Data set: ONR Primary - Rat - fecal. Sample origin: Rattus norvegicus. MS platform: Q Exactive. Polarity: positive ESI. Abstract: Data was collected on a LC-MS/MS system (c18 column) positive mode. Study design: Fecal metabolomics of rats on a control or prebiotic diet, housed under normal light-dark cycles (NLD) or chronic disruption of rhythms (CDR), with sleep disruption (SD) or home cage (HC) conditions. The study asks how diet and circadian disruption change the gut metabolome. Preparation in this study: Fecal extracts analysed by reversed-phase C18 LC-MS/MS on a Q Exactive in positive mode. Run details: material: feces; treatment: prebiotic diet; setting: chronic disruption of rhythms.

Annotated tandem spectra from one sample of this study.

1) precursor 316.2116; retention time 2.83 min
84.0809   2886 <C5H10N+>; 86.0965   561 <C5H12N+>; 101.0600   461 <C5H9O2+>; 112.0758   3364 <C6H10NO+>;
130.0863   10000 <C6H12NO2+ (loss of C10H18O3)>; 156.1389   317; 158.1180   2200 <C8H16NO2+ (loss of C8H14O3)>; 298.1646   351;
316.2106   3403 <precursor>
Assignment: Likely formula C16H29NO5 ([M+H]+, ion C16H30NO5+).

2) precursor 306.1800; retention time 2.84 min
55.0547   331 <C4H7+>; 81.0702   500 <C6H9+>; 91.9124   357; 121.0759   521 <C7H9N2+ (loss of C9H15NO3)>;
138.0916   2090 <C8H12NO+ (loss of C8H12N2O2)>; 149.0712   1785 <C8H9N2O+ (loss of C8H15NO2)>; 161.9862   347; 164.0698   562;
167.0817   2281 <C8H11N2O2+ (loss of C8H13NO)>; 180.1020   2378 <C10H14NO2+ (loss of C6H10N2O)>; 181.1003   408; 246.1367   631 <C14H18N2O2+•>;
260.1173   637; 261.1610   536 <C15H21N2O2+ (loss of CH3NO)>; 288.1718   461 <C16H22N3O2+ (loss of H2O)>; 289.1551   4299 <C16H21N2O3+ (loss of NH3)>;
306.1805   10000 <precursor>
Assignment: Tentative composition C16H24N3O3+.

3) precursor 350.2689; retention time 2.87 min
58.0656   983 <C3H8N+>; 79.9024   208; 85.0651   395 <C5H9O+>; 86.0966   2086 <C5H12N+>;
89.9233   249; 91.0544   4851 <C7H7+>; 109.0763   240; 113.0605   247 <C6H9O2+>;
120.0810   1027 <C8H10N+>; 145.1013   272 <C11H13+>; 150.8123   243; 155.0866   281 <C12H11+ (loss of C9H25NO3)>;
157.1337   362; 166.0870   498 <C9H12NO2+ (loss of C12H24O)>; 185.1294   411; 234.1854   450 <C15H24NO+ (loss of C6H12O2)>;
240.1944   277; 254.8803   240; 258.2057   1304 <C14H28NO3+ (loss of C7H8)>; 350.2701   10000 <precursor>
Assignment: The ion is C21H36NO3+.

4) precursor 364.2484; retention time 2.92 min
58.0657   1160 <C3H8N+>; 81.0701   273 <C6H9+>; 91.0543   6294 <C7H7+>; 145.1013   247;
147.1168   252 <C11H15+>; 194.0818   228; 272.1858   2590 <C14H26NO4+ (loss of C7H8)>; 311.2009   429 <C21H27O2+ (loss of 2 H2O + NH3)>;
329.2119   243; 364.2489   10000 <precursor>
Assignment: The ion is C21H34NO4+.

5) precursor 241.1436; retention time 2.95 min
67.0546   2374 <C5H7+ (loss of C8H14O4)>; 79.0546   2189 <C6H7+ (loss of C7H14O4)>; 81.0701   3613 <C6H9+ (loss of C7H12O4)>; 83.0497   988 <C5H7O+ (loss of C8H14O3)>;
91.0544   2172 <C7H7+ (loss of C6H14O4)>; 93.0700   911 <C7H9+ (loss of C6H12O4)>; 95.0855   951 <C7H11+ (loss of C6H10O4)>; 97.0651   965 <C6H9O+ (loss of C7H12O3)>;
107.0493   2296 <C7H7O+ (loss of C6H14O3)>; 111.0440   873 <C6H7O2+ (loss of C7H14O2)>; 117.0698   783 <C9H9+ (loss of C4H12O4)>; 121.0648   6978 <C8H9O+ (loss of C5H12O3)>;
125.0601   862 <C7H9O2+ (loss of C6H12O2)>; 131.0865   1259 <C10H11+ (loss of C3H10O4)>; 135.1169   828 <C10H15+ (loss of C3H6O4)>; 141.0699   1809 <C11H9+ (loss of C2H12O4)>;
145.1013   3828 <C11H13+ (loss of C2H8O4)>; 149.1325   781 <C11H17+ (loss of C2H4O4)>; 154.1226   843; 159.1174   6484 <C12H15+ (loss of CH6O4)>;
167.1435   1854 <C11H19O+ (loss of C2H2O3)>; 169.1016   5010 <C13H13+ (loss of H8O4)>; 177.1279   3728 <C12H17O+ (loss of CH2O2 + H2O)>; 187.1120   6396 <C13H15O+ (loss of 3 H2O)>;
195.1383   1031 <C12H19O2+ (loss of CH2O2)>; 205.1227   10000 <C13H17O2+ (loss of 2 H2O)>; 223.1334   2625 <C13H19O3+ (loss of H2O)>; 241.1425   7407 <precursor>
Assignment: Likely formula C13H20O4 ([M+H]+, ion C13H21O4+).

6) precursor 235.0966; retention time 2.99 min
55.0185   383; 56.9654   453; 67.0548   464 <C5H7+ (loss of C8H8O4)>; 95.0493   3662 <C6H7O+ (loss of C7H8O3)>;
107.0493   2240 <C7H7O+ (loss of C6H8O3)>; 119.0863   338; 121.0656   312; 123.0441   1709 <C7H7O2+ (loss of C6H8O2)>;
129.0547   1818 <C6H9O3+ (loss of C7H6O)>; 141.0546   10000 <C7H9O3+ (loss of C6H6O)>; 159.0654   1255 <C7H11O4+ (loss of C6H4)>; 189.1276   406;
217.0859   405 <C13H13O3+ (loss of H2O)>; 217.1230   502; 235.0966   1526 <precursor>
Assignment: The ion is C13H15O4+.

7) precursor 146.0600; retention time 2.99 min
72.0813   568; 91.0544   1140 <C7H7+ (loss of C2HNO)>; 105.0702   575; 117.0700   302;
118.0652   10000 <C8H8N+ (loss of CO)>; 119.0492   435 <C8H7O+ (loss of HCN)>; 119.0685   622; 119.0856   437;
122.0192   1615; 123.9646   551; 124.0149   496; 128.9508   348;
146.0602   3472 <precursor>
Assignment: The ion is C9H8NO+. Likely class: Indoles and derivatives.

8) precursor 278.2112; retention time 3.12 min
58.0657   897 <C3H8N+>; 91.0543   5493 <C7H7+ (loss of C10H21NO2)>; 186.1491   2583 <C10H20NO2+ (loss of C7H8)>; 243.1374   191;
278.2113   10000 <precursor>
Assignment: Likely formula C17H28NO2 ([M]+, ion C17H28NO2+). Likely class: Benzene and substituted derivatives.
Possible structures for C17H28NO2 [M]+ (probability): 0.24 C[N+](C)(CCCCCCCC(=O)O)Cc1ccccc1 (in silico); 0.76 not listed
